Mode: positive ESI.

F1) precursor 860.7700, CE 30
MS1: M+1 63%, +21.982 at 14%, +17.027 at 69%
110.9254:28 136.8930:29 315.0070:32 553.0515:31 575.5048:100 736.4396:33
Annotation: [M+NH4]+ of TG 51:3, C54H98O6 (rule-based lipid annotation). Only the total of carbons and double bonds is known. Elutes at 22.6 min.

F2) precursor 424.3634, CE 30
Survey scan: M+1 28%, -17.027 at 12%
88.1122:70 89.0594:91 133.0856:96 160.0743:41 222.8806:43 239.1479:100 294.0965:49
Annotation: The ion is C22H50NO6+. Class: Organooxygen compounds. (p = 0.99). Elutes at 22.6 min.
Annotated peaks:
- 239.1479 C10H23O6+

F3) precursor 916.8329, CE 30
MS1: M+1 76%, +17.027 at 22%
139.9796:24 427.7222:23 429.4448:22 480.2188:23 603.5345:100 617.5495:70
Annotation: Level 3: TG 55:3 | C58H106O6 | [M+NH4]+. Sum composition; the individual chains are not resolved. Elutes at 22.6 min.
Annotated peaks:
- 617.5495 C40H73O4+
- 603.5345 C39H71O4+
- 429.4448 C31H57+

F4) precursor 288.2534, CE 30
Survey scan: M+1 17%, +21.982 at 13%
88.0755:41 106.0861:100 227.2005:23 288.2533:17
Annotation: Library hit: Lauryl diethanolamide; C16H33NO3; [M+H]+; CCCCCCCCCCCC(=O)N(CCO)CCO. Branching and double-bond position are not determined by this spectrum. Class: Lipids and lipid-like molecules > Fatty Acyls. Elutes at 22.5 min.
Annotated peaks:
- 288.2533 precursor
- 227.2005 C14H27O2+ (loss of C2H7NO)
- 106.0861 C4H12NO2+
- 88.0755 C4H10NO+

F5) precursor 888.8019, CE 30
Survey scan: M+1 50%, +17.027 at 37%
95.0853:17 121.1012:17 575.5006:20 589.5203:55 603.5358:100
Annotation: Lipid: TG 53:3 (C56H102O6, [M+NH4]+). Elutes at 22.5 min.
Annotated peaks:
- 121.1012 C9H13+
- 95.0853 C7H11+

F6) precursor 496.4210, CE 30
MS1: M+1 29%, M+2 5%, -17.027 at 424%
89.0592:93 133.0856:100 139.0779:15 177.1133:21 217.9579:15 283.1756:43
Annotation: C26H58NO7+; most likely C26H54O7 as [M+NH4]+. No structure assigned. Class: Organooxygen compounds. (p = 0.90). Elutes at 22.5 min.
Chance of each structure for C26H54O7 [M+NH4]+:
- 3,6,9,12,15,18-Hexaoxadotriacontan-1-ol, CCCCCCCCCCCCCCOCCOCCOCCOCCOCCOCCO 30%
- CCCCCCCCCCCCC(C)OCCOCCOCCOCCOCCOCCO (in silico) 7%
- none of these 63%
Annotated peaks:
- 283.1756 C12H27O7+

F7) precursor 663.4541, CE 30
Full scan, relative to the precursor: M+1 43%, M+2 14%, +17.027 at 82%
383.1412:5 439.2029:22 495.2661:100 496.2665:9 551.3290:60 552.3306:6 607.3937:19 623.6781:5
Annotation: Level 2: Tris(2,4-di-tert-butylphenyl)phosphate | C42H63O4P | [M+H]+ | c1c(C(C)(C)C)ccc(OP(=O)(Oc2ccc(C(C)(C)C)cc2C(C)(C)C)Oc2ccc(C(C)(C)C)cc2C(C)(C)C)c1C(C)(C)C. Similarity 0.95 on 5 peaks. Elutes at 22.5 min.
Annotated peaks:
- 551.3290 C34H48O4P+
- 495.2661 C30H40O4P+
- 439.2029 C26H32O4P+
- 383.1412 C22H24O4P+

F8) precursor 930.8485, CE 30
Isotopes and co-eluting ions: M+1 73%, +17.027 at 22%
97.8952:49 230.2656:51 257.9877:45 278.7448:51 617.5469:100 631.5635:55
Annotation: Lipid: TG 56:3 (C59H108O6, [M+NH4]+). Elutes at 22.6 min.
Annotated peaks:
- 631.5635 C41H75O4+

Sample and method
Instrument: Thermo Orbitrap ID-X Tribrid
Method: positive mode lipidomics, C18
Run type: pooled QC
This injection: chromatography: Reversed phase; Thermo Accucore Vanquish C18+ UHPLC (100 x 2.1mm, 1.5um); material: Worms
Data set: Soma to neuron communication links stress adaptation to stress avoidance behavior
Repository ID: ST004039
